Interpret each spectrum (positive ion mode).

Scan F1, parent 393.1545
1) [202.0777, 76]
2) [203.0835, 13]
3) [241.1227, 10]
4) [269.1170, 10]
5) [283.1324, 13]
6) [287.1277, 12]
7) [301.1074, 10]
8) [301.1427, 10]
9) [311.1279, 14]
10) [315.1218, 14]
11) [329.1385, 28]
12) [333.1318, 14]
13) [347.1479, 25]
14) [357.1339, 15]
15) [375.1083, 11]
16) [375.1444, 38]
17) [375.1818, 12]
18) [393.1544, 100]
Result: C20H25O8+; most likely C20H24O8 as [M+H]+. No structure assigned. Retention 287 s.
Annotated peaks: 241.1227 C16H17O2+ | 269.1170 C17H17O3+ | 283.1324 C18H19O3+ | 287.1277 C17H19O4+ | 301.1074 C17H17O5+ (loss of C3H8O3) | 301.1427 C18H21O4+ (loss of C2H4O4) | 311.1279 C19H19O4+ (loss of CH6O4) | 315.1218 C18H19O5+ (loss of C2H6O3) | 329.1385 C19H21O5+ (loss of CH2O2 + H2O) | 347.1479 C19H23O6+ (loss of CH2O2) | 357.1339 C20H21O6+ (loss of 2 H2O) | 375.1444 C20H23O7+ (loss of H2O) | 393.1544 precursor

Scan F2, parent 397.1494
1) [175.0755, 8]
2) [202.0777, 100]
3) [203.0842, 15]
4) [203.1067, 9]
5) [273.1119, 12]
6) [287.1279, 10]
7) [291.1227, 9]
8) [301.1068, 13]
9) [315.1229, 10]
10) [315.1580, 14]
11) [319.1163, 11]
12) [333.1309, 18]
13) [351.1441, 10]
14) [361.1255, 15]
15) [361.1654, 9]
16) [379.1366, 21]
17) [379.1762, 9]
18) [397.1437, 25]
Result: Composition C19H25O9+; not identified further. Retention 287 s.
Annotated peaks: 175.0755 C11H11O2+ | 203.1067 C13H15O2+ | 273.1119 C16H17O4+ | 287.1279 C17H19O4+ | 291.1227 C16H19O5+ | 301.1068 C17H17O5+ (loss of C2H8O4) | 315.1229 C18H19O5+ (loss of CH6O4) | 351.1441 C18H23O7+ (loss of CH2O2)

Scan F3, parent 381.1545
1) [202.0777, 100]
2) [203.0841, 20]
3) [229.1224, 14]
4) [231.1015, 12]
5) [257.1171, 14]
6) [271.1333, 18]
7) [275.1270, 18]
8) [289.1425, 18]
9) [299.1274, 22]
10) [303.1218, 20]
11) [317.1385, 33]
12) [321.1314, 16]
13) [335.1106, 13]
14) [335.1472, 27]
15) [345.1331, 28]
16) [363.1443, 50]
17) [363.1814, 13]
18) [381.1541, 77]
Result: C19H25O8+; most likely C19H24O8 as [M+H]+. No structure assigned. Retention 288 s.
Annotated peaks: 229.1224 C15H17O2+ | 231.1015 C14H15O3+ | 257.1171 C16H17O3+ | 271.1333 C17H19O3+ | 275.1270 C16H19O4+ | 289.1425 C17H21O4+ (loss of C2H4O4) | 299.1274 C18H19O4+ (loss of CH6O4) | 303.1218 C17H19O5+ (loss of C2H6O3) | 317.1385 C18H21O5+ (loss of CH2O2 + H2O) | 345.1331 C19H21O6+ (loss of 2 H2O) | 363.1443 C19H23O7+ (loss of H2O) | 381.1541 precursor

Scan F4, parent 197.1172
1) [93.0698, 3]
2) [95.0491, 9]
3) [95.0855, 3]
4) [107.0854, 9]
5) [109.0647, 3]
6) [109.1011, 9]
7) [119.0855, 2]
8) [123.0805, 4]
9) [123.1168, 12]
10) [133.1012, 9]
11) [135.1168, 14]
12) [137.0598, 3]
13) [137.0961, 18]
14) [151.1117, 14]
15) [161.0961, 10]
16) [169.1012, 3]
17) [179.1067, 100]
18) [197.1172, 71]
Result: Composition C11H17O3+; not identified further. Class: Benzofurans. Retention 288 s.
Annotated peaks: 95.0491 C6H7O+ | 107.0854 C8H11+ (loss of C3H6O3) | 109.1011 C8H13+ (loss of C3H4O3) | 123.1168 C9H15+ (loss of C2H2O3) | 133.1012 C10H13+ (loss of CH2O2 + H2O) | 135.1168 C10H15+ (loss of CH2O3) | 137.0961 C9H13O+ (loss of C2H4O2) | 151.1117 C10H15O+ (loss of CH2O2) | 161.0961 C11H13O+ (loss of 2 H2O) | 179.1067 C11H15O2+ (loss of H2O) | 197.1172 precursor

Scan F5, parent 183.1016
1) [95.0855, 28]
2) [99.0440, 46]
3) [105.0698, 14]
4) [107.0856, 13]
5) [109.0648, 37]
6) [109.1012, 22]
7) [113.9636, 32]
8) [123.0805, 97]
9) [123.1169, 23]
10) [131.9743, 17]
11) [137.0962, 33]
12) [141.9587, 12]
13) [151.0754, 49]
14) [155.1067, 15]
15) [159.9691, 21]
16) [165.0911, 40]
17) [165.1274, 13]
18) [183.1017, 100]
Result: Composition C10H15O3+; not identified further. Retention 288 s.
Annotated peaks: 95.0855 C7H11+ (loss of C3H4O3) | 99.0440 C5H7O2+ (loss of C5H8O) | 105.0698 C8H9+ (loss of C2H6O3) | 107.0856 C8H11+ (loss of C2H4O3) | 109.0648 C7H9O+ (loss of C3H6O2) | 109.1012 C8H13+ (loss of C2H2O3) | 137.0962 C9H13O+ (loss of CH2O2) | 151.0754 C9H11O2+ (loss of CH4O) | 155.1067 C9H15O2+ (loss of CO) | 165.0911 C10H13O2+ (loss of H2O) | 183.1017 precursor

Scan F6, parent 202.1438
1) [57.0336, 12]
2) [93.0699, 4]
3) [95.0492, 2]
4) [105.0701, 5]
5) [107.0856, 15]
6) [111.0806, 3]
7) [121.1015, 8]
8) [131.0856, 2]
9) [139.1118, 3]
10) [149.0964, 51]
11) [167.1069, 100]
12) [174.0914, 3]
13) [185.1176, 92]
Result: C10H20NO3+; most likely C10H16O3 as [M+NH4]+. No structure assigned. Class: Lactones. Retention 290 s.
Structure candidates for C10H16O3 [M+NH4]+, most likely first: CC(=O)CCCCC1CCC(=O)O1 (in silico): 17% | CC(=O)CCC1CC(=O)OC1(C)C: 3% | 6,6-dimethyl-5-(2-oxopropyl)oxan-2-one, CC(=O)CC1CCC(=O)OC1(C)C: 3% | other: 77%
Annotated peaks: 57.0336 C3H5O+ | 93.0699 C7H9+ | 105.0701 C8H9+ (loss of C2H11NO3) | 107.0856 C8H11+ (loss of C2H9NO3) | 149.0964 C10H13O+ (loss of 2 H2O + NH3) | 167.1069 C10H15O2+ (loss of H2O + NH3) | 185.1176 C10H17O3+ (loss of NH3)

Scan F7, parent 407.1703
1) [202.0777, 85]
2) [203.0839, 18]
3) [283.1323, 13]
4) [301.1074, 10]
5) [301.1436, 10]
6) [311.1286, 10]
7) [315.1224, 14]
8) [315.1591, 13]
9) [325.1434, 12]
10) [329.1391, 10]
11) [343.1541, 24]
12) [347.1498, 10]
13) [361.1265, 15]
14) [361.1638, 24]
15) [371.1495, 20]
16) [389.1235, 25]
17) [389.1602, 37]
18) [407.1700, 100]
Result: C21H27O8+; most likely C21H26O8 as [M+H]+. No structure assigned. Retention 291 s.
Annotated peaks: 283.1323 C18H19O3+ | 301.1074 C17H17O5+ | 301.1436 C18H21O4+ | 311.1286 C19H19O4+ (loss of C2H8O4) | 315.1224 C18H19O5+ (loss of C3H8O3) | 315.1591 C19H23O4+ (loss of C2H4O4) | 325.1434 C20H21O4+ (loss of CH6O4) | 329.1391 C19H21O5+ (loss of C2H6O3) | 343.1541 C20H23O5+ (loss of CH2O2 + H2O) | 347.1498 C19H23O6+ (loss of C2H4O2) | 361.1638 C20H25O6+ (loss of CH2O2) | 371.1495 C21H23O6+ (loss of 2 H2O) | 389.1602 C21H25O7+ (loss of H2O) | 407.1700 precursor

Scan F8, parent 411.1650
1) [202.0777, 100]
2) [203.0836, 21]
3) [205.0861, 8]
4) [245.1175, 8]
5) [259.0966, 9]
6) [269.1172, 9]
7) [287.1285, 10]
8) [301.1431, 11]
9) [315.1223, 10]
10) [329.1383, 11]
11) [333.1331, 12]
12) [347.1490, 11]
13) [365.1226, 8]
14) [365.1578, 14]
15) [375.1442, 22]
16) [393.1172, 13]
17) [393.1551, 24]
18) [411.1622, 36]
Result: C20H27O9+; most likely C20H26O9 as [M+H]+. No structure assigned. Retention 292 s.
Annotated peaks: 205.0861 C12H13O3+ | 245.1175 C15H17O3+ | 259.0966 C15H15O4+ | 269.1172 C17H17O3+ | 287.1285 C17H19O4+ | 301.1431 C18H21O4+ | 315.1223 C18H19O5+ (loss of C2H8O4) | 329.1383 C19H21O5+ (loss of CH6O4) | 333.1331 C18H21O6+ (loss of C2H6O3) | 347.1490 C19H23O6+ (loss of CH2O2 + H2O) | 365.1226 C18H21O8+ (loss of C2H6O) | 375.1442 C20H23O7+ (loss of 2 H2O) | 393.1551 C20H25O8+ (loss of H2O) | 411.1622 precursor

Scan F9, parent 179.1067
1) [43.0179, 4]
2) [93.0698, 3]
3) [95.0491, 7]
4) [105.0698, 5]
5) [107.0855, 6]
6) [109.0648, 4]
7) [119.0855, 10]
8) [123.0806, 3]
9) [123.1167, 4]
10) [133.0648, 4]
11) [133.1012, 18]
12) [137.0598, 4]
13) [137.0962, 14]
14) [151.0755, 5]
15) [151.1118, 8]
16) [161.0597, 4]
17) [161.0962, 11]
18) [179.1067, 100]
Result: Composition C11H15O2+; not identified further. Possibly an in-source product of F4. Retention 292 s.
Annotated peaks: 43.0179 C2H3O+ | 93.0698 C7H9+ (loss of C4H6O2) | 95.0491 C6H7O+ (loss of C5H8O) | 105.0698 C8H9+ (loss of C3H6O2) | 107.0855 C8H11+ (loss of C3H4O2) | 109.0648 C7H9O+ (loss of C4H6O) | 119.0855 C9H11+ (loss of C2H4O2) | 123.1167 C9H15+ (loss of C2O2) | 133.0648 C9H9O+ (loss of C2H6O) | 133.1012 C10H13+ (loss of CH2O2) | 137.0598 C8H9O2+ (loss of C3H6) | 137.0962 C9H13O+ (loss of C2H2O) | 151.0755 C9H11O2+ (loss of C2H4) | 151.1118 C10H15O+ (loss of CO) | 161.0962 C11H13O+ (loss of H2O) | 179.1067 precursor

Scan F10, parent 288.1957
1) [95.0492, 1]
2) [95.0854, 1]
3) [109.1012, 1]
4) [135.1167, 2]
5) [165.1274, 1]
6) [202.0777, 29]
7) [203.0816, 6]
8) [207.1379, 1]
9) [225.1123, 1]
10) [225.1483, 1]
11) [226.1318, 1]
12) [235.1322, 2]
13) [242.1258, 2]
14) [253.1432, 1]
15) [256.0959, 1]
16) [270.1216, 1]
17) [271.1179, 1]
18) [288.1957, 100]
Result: No annotation. Retention 293 s.

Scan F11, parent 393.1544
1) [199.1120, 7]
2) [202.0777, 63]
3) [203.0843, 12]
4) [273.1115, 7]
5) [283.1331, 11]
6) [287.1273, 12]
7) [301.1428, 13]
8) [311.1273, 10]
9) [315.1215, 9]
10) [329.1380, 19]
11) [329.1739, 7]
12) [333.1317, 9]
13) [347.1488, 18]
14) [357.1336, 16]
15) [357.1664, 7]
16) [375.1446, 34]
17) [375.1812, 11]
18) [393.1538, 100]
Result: Composition C20H25O8+; not identified further. Retention 293 s.
Annotated peaks: 199.1120 C14H15O+ | 273.1115 C16H17O4+ | 283.1331 C18H19O3+ | 287.1273 C17H19O4+ | 301.1428 C18H21O4+ (loss of C2H4O4) | 311.1273 C19H19O4+ (loss of CH6O4) | 329.1380 C19H21O5+ (loss of CH2O2 + H2O) | 347.1488 C19H23O6+ (loss of CH2O2) | 357.1336 C20H21O6+ (loss of 2 H2O) | 375.1446 C20H23O7+ (loss of H2O) | 393.1538 precursor

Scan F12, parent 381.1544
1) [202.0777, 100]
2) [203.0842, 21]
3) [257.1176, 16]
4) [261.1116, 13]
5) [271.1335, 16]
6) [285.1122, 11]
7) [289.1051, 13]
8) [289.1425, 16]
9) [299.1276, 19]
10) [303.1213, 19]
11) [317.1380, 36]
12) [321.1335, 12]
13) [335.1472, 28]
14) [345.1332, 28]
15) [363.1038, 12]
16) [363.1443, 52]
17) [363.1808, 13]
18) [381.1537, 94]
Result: C19H25O8+; most likely C19H24O8 as [M+H]+. No structure assigned. Retention 294 s.
Annotated peaks: 257.1176 C16H17O3+ | 261.1116 C15H17O4+ | 271.1335 C17H19O3+ | 285.1122 C17H17O4+ (loss of C2H8O4) | 289.1425 C17H21O4+ (loss of C2H4O4) | 299.1276 C18H19O4+ (loss of CH6O4) | 317.1380 C18H21O5+ (loss of CH2O2 + H2O) | 321.1335 C17H21O6+ (loss of C2H4O2) | 345.1332 C19H21O6+ (loss of 2 H2O) | 363.1443 C19H23O7+ (loss of H2O) | 381.1537 precursor

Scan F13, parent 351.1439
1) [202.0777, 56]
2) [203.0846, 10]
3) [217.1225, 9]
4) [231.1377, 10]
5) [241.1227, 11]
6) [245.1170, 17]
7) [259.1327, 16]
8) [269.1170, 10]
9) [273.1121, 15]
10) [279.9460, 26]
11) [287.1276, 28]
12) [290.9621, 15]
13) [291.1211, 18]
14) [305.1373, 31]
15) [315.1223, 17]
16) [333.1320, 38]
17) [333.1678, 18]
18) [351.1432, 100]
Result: C18H23O7+; most likely C18H22O7 as [M+H]+. No structure assigned. Retention 294 s.
Annotated peaks: 217.1225 C14H17O2+ | 231.1377 C15H19O2+ | 241.1227 C16H17O2+ | 245.1170 C15H17O3+ | 259.1327 C16H19O3+ (loss of C2H4O4) | 269.1170 C17H17O3+ (loss of CH6O4) | 273.1121 C16H17O4+ (loss of C2H6O3) | 287.1276 C17H19O4+ (loss of CH2O2 + H2O) | 315.1223 C18H19O5+ (loss of 2 H2O) | 351.1432 precursor

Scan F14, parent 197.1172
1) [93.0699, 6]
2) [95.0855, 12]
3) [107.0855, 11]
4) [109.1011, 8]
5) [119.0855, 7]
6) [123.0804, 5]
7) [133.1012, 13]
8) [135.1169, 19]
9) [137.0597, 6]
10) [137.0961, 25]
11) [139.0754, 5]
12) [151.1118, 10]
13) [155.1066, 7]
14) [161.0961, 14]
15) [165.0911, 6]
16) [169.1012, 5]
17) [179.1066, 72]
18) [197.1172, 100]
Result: Composition C11H17O3+; not identified further. Class: Benzofurans. Retention 294 s.
Annotated peaks: 93.0699 C7H9+ | 95.0855 C7H11+ | 107.0855 C8H11+ (loss of C3H6O3) | 109.1011 C8H13+ (loss of C3H4O3) | 119.0855 C9H11+ (loss of C2H6O3) | 133.1012 C10H13+ (loss of CH2O2 + H2O) | 135.1169 C10H15+ (loss of CH2O3) | 137.0597 C8H9O2+ (loss of C3H8O) | 137.0961 C9H13O+ (loss of C2H4O2) | 139.0754 C8H11O2+ (loss of C3H6O) | 151.1118 C10H15O+ (loss of CH2O2) | 155.1066 C9H15O2+ (loss of C2H2O) | 161.0961 C11H13O+ (loss of 2 H2O) | 165.0911 C10H13O2+ (loss of CH4O) | 179.1066 C11H15O2+ (loss of H2O) | 197.1172 precursor

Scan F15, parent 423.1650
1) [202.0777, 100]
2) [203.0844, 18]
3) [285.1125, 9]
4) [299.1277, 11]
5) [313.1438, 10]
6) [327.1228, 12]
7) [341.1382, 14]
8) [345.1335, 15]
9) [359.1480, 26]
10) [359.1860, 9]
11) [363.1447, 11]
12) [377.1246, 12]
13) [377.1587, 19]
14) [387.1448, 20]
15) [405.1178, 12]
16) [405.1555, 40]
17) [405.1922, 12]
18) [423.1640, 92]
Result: C21H27O9+; most likely C21H26O9 as [M+H]+. No structure assigned. Retention 295 s.
Annotated peaks: 285.1125 C17H17O4+ | 299.1277 C18H19O4+ | 313.1438 C19H21O4+ | 327.1228 C19H19O5+ (loss of C2H8O4) | 341.1382 C20H21O5+ (loss of CH6O4) | 345.1335 C19H21O6+ (loss of C2H6O3) | 359.1480 C20H23O6+ (loss of CH2O2 + H2O) | 363.1447 C19H23O7+ (loss of C2H4O2) | 377.1587 C20H25O7+ (loss of CH2O2) | 387.1448 C21H23O7+ (loss of 2 H2O) | 405.1555 C21H25O8+ (loss of H2O) | 423.1640 precursor

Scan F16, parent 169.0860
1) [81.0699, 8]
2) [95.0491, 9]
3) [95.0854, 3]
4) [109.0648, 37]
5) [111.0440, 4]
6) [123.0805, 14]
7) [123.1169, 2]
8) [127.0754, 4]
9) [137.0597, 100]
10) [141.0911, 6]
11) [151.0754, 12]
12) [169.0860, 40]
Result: Composition C9H13O3+; not identified further. Retention 295 s.
Annotated peaks: 81.0699 C6H9+ (loss of C3H4O3) | 95.0491 C6H7O+ (loss of C3H6O2) | 109.0648 C7H9O+ (loss of C2H4O2) | 111.0440 C6H7O2+ (loss of C3H6O) | 127.0754 C7H11O2+ (loss of C2H2O) | 137.0597 C8H9O2+ (loss of CH4O) | 141.0911 C8H13O2+ (loss of CO) | 151.0754 C9H11O2+ (loss of H2O) | 169.0860 precursor

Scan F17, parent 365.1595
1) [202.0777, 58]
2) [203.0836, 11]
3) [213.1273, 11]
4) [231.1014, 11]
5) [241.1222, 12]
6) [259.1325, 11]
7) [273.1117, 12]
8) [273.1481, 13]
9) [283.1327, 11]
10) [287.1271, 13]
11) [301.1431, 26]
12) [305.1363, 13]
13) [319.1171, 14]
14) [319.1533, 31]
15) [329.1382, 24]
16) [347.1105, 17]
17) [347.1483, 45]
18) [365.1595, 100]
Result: C19H25O7+; most likely C19H24O7 as [M+H]+. No structure assigned. Retention 295 s.
Annotated peaks: 213.1273 C15H17O+ | 231.1014 C14H15O3+ | 241.1222 C16H17O2+ | 259.1325 C16H19O3+ | 273.1117 C16H17O4+ (loss of C3H8O3) | 273.1481 C17H21O3+ (loss of C2H4O4) | 283.1327 C18H19O3+ (loss of CH6O4) | 287.1271 C17H19O4+ (loss of C2H6O3) | 301.1431 C18H21O4+ (loss of CH2O2 + H2O) | 319.1171 C17H19O6+ (loss of C2H6O) | 319.1533 C18H23O5+ (loss of CH2O2) | 329.1382 C19H21O5+ (loss of 2 H2O) | 347.1483 C19H23O6+ (loss of H2O) | 365.1595 precursor

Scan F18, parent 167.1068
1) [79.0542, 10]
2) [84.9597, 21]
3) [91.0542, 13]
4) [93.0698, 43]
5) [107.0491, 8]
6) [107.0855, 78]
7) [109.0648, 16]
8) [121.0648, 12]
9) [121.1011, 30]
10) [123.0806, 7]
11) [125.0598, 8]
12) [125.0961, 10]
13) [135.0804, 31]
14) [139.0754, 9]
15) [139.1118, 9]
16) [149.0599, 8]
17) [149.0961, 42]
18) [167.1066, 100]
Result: Composition C10H15O2+; not identified further. Retention 296 s.
Annotated peaks: 79.0542 C6H7+ (loss of C4H8O2) | 91.0542 C7H7+ (loss of C3H8O2) | 93.0698 C7H9+ (loss of C3H6O2) | 107.0491 C7H7O+ (loss of C3H8O) | 107.0855 C8H11+ (loss of C2H4O2) | 109.0648 C7H9O+ (loss of C3H6O) | 121.0648 C8H9O+ (loss of C2H6O) | 125.0598 C7H9O2+ (loss of C3H6) | 125.0961 C8H13O+ (loss of C2H2O) | 135.0804 C9H11O+ (loss of CH4O) | 139.0754 C8H11O2+ (loss of C2H4) | 139.1118 C9H15O+ (loss of CO) | 149.0961 C10H13O+ (loss of H2O) | 167.1066 precursor

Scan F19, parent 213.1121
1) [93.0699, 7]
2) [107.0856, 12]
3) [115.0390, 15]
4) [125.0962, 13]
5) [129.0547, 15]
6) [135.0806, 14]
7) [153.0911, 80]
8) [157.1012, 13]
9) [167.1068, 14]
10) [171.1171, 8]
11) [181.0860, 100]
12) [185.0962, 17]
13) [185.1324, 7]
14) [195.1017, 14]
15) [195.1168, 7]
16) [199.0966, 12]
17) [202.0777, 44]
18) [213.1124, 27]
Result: Composition C11H17O4+; not identified further. Retention 296 s.
Annotated peaks: 93.0699 C7H9+ | 107.0856 C8H11+ | 115.0390 C5H7O3+ (loss of C6H10O) | 125.0962 C8H13O+ (loss of C3H4O3) | 129.0547 C6H9O3+ (loss of C5H8O) | 135.0806 C9H11O+ (loss of C2H6O3) | 153.0911 C9H13O2+ (loss of C2H4O2) | 167.1068 C10H15O2+ (loss of CH2O2) | 181.0860 C10H13O3+ (loss of CH4O) | 195.1017 C11H15O3+ (loss of H2O) | 199.0966 C10H15O4+ (loss of CH2) | 213.1124 precursor

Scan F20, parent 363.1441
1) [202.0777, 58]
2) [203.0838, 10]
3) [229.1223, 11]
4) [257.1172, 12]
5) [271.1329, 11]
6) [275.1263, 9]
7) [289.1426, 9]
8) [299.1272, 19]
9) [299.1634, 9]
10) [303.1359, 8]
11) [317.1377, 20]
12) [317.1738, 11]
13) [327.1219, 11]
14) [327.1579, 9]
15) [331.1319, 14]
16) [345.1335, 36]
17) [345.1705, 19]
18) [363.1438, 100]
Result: Composition C19H23O7+; not identified further. Retention 296 s.
Annotated peaks: 229.1223 C15H17O2+ | 257.1172 C16H17O3+ | 271.1329 C17H19O3+ (loss of C2H4O4) | 289.1426 C17H21O4+ (loss of C2H2O3) | 299.1272 C18H19O4+ (loss of CH2O2 + H2O) | 317.1377 C18H21O5+ (loss of CH2O2) | 327.1219 C19H19O5+ (loss of 2 H2O) | 345.1335 C19H21O6+ (loss of H2O) | 363.1438 precursor

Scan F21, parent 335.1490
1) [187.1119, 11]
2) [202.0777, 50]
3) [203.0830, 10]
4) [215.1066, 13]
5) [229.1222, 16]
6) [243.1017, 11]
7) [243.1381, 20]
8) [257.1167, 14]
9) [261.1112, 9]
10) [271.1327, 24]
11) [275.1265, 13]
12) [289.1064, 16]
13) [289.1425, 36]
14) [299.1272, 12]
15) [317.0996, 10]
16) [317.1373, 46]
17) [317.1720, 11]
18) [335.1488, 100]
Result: Composition C18H23O6+; not identified further. Retention 297 s.
Annotated peaks: 187.1119 C13H15O+ | 215.1066 C14H15O2+ | 229.1222 C15H17O2+ | 243.1017 C15H15O3+ (loss of C3H8O3) | 243.1381 C16H19O2+ (loss of C2H4O4) | 257.1167 C16H17O3+ (loss of C2H6O3) | 261.1112 C15H17O4+ (loss of C3H6O2) | 271.1327 C17H19O3+ (loss of CH2O2 + H2O) | 289.1064 C16H17O5+ (loss of C2H6O) | 289.1425 C17H21O4+ (loss of CH2O2) | 299.1272 C18H19O4+ (loss of 2 H2O) | 335.1488 precursor

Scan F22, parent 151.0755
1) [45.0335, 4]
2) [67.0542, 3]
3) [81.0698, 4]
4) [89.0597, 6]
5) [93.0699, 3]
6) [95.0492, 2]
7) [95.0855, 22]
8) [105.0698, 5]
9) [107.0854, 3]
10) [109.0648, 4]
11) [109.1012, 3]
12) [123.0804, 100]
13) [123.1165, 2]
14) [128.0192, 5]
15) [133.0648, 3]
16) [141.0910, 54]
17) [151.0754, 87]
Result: Composition C9H11O2+; not identified further. Retention 297 s.
Annotated peaks: 95.0855 C7H11+ (loss of C2O2) | 105.0698 C8H9+ (loss of CH2O2) | 151.0754 precursor

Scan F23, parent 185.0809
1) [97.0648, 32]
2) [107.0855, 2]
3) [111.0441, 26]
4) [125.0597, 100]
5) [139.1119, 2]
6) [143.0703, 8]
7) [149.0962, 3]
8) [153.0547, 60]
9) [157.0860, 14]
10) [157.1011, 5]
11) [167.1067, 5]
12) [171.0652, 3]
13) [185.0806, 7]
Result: Composition C9H13O4+; not identified further. Retention 297 s.
Annotated peaks: 97.0648 C6H9O+ (loss of C3H4O3) | 111.0441 C6H7O2+ (loss of C3H6O2) | 125.0597 C7H9O2+ (loss of C2H4O2) | 143.0703 C7H11O3+ (loss of C2H2O) | 153.0547 C8H9O3+ (loss of CH4O) | 157.0860 C8H13O3+ (loss of CO) | 185.0806 precursor

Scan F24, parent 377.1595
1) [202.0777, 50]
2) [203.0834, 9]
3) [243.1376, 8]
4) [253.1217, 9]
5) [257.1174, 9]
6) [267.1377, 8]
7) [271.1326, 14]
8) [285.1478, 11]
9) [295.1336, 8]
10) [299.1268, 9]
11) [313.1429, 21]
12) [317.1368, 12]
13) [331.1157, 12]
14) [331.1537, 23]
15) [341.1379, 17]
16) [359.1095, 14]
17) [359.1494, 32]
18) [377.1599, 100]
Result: Composition C20H25O7+; not identified further. Retention 298 s.
Annotated peaks: 243.1376 C16H19O2+ | 253.1217 C17H17O2+ | 257.1174 C16H17O3+ | 267.1377 C18H19O2+ | 271.1326 C17H19O3+ | 285.1478 C18H21O3+ (loss of C2H4O4) | 295.1336 C19H19O3+ (loss of CH6O4) | 299.1268 C18H19O4+ (loss of C2H6O3) | 313.1429 C19H21O4+ (loss of CH2O2 + H2O) | 331.1537 C19H23O5+ (loss of CH2O2) | 341.1379 C20H21O5+ (loss of 2 H2O) | 359.1494 C20H23O6+ (loss of H2O) | 377.1599 precursor

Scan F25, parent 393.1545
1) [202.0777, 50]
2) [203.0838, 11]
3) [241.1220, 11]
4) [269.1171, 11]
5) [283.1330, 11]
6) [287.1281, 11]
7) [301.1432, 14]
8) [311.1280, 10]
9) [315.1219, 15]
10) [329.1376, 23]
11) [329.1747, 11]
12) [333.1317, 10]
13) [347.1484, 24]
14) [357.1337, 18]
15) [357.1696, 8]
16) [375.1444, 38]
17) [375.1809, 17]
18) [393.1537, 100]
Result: C20H25O8+; most likely C20H24O8 as [M+H]+. No structure assigned. Retention 299 s.
Annotated peaks: 241.1220 C16H17O2+ | 269.1171 C17H17O3+ | 283.1330 C18H19O3+ | 287.1281 C17H19O4+ | 301.1432 C18H21O4+ (loss of C2H4O4) | 311.1280 C19H19O4+ (loss of CH6O4) | 315.1219 C18H19O5+ (loss of C2H6O3) | 329.1376 C19H21O5+ (loss of CH2O2 + H2O) | 347.1484 C19H23O6+ (loss of CH2O2) | 357.1337 C20H21O6+ (loss of 2 H2O) | 375.1444 C20H23O7+ (loss of H2O) | 393.1537 precursor

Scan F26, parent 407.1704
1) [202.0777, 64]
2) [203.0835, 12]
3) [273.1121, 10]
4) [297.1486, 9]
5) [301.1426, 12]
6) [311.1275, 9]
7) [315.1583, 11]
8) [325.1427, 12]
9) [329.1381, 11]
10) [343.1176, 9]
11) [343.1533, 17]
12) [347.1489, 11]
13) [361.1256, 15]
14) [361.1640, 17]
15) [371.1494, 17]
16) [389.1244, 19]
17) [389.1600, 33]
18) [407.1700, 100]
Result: C21H27O8+; most likely C21H26O8 as [M+H]+. No structure assigned. Retention 299 s.
Annotated peaks: 273.1121 C16H17O4+ | 297.1486 C19H21O3+ | 301.1426 C18H21O4+ | 311.1275 C19H19O4+ (loss of C2H8O4) | 315.1583 C19H23O4+ (loss of C2H4O4) | 325.1427 C20H21O4+ (loss of CH6O4) | 329.1381 C19H21O5+ (loss of C2H6O3) | 343.1176 C19H19O6+ (loss of C2H8O2) | 343.1533 C20H23O5+ (loss of CH2O2 + H2O) | 347.1489 C19H23O6+ (loss of C2H4O2) | 361.1640 C20H25O6+ (loss of CH2O2) | 371.1494 C21H23O6+ (loss of 2 H2O) | 389.1600 C21H25O7+ (loss of H2O) | 407.1700 precursor

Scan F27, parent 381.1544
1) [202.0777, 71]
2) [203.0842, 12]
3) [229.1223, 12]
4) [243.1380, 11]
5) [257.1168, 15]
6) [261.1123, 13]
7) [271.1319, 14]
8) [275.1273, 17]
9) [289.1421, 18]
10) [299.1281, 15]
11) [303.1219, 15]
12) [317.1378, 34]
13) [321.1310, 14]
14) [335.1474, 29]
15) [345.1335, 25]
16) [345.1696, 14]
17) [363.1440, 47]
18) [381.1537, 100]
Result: C19H25O8+; most likely C19H24O8 as [M+H]+. No structure assigned. Retention 300 s.
Annotated peaks: 229.1223 C15H17O2+ | 243.1380 C16H19O2+ | 257.1168 C16H17O3+ | 261.1123 C15H17O4+ | 271.1319 C17H19O3+ | 275.1273 C16H19O4+ | 299.1281 C18H19O4+ (loss of CH6O4) | 303.1219 C17H19O5+ (loss of C2H6O3) | 317.1378 C18H21O5+ (loss of CH2O2 + H2O) | 345.1335 C19H21O6+ (loss of 2 H2O) | 363.1440 C19H23O7+ (loss of H2O) | 381.1537 precursor

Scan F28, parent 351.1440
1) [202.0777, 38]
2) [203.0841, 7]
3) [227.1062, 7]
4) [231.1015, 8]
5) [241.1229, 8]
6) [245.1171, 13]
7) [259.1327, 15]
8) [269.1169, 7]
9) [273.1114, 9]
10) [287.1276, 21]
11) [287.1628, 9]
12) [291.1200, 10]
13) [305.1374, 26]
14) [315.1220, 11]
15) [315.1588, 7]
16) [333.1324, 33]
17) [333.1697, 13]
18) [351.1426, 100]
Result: C18H23O7+; most likely C18H22O7 as [M+H]+. No structure assigned. Retention 301 s.
Annotated peaks: 227.1062 C15H15O2+ | 231.1015 C14H15O3+ | 241.1229 C16H17O2+ | 245.1171 C15H17O3+ | 259.1327 C16H19O3+ (loss of C2H4O4) | 269.1169 C17H17O3+ (loss of CH6O4) | 273.1114 C16H17O4+ (loss of C2H6O3) | 287.1276 C17H19O4+ (loss of CH2O2 + H2O) | 305.1374 C17H21O5+ (loss of CH2O2) | 315.1220 C18H19O5+ (loss of 2 H2O) | 333.1324 C18H21O6+ (loss of H2O) | 351.1426 precursor

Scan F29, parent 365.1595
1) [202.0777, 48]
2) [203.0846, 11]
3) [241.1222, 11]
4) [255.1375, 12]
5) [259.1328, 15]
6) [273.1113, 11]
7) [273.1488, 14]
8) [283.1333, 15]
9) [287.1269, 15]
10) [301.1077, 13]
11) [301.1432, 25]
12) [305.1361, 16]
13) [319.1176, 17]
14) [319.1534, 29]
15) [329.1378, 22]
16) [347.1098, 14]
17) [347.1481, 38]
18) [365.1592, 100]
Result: C19H25O7+; most likely C19H24O7 as [M+H]+. No structure assigned. Retention 301 s.
Annotated peaks: 241.1222 C16H17O2+ | 255.1375 C17H19O2+ | 259.1328 C16H19O3+ | 273.1113 C16H17O4+ (loss of C3H8O3) | 273.1488 C17H21O3+ (loss of C2H4O4) | 283.1333 C18H19O3+ (loss of CH6O4) | 287.1269 C17H19O4+ (loss of C2H6O3) | 301.1077 C17H17O5+ (loss of C2H8O2) | 301.1432 C18H21O4+ (loss of CH2O2 + H2O) | 319.1176 C17H19O6+ (loss of C2H6O) | 319.1534 C18H23O5+ (loss of CH2O2) | 329.1378 C19H21O5+ (loss of 2 H2O) | 347.1481 C19H23O6+ (loss of H2O) | 365.1592 precursor

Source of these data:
Listed for the study as a whole: Synechococcus, environmental samples
Acquired on: Orbitrap Exploris 480
Sample: material: DOM extract with high algal extract (45 ug); method: Pos mode, MS2, Orbitrap Exploris 480, C18
Dataset: DOM Interlab Ring Trial LCMS - Lab 26
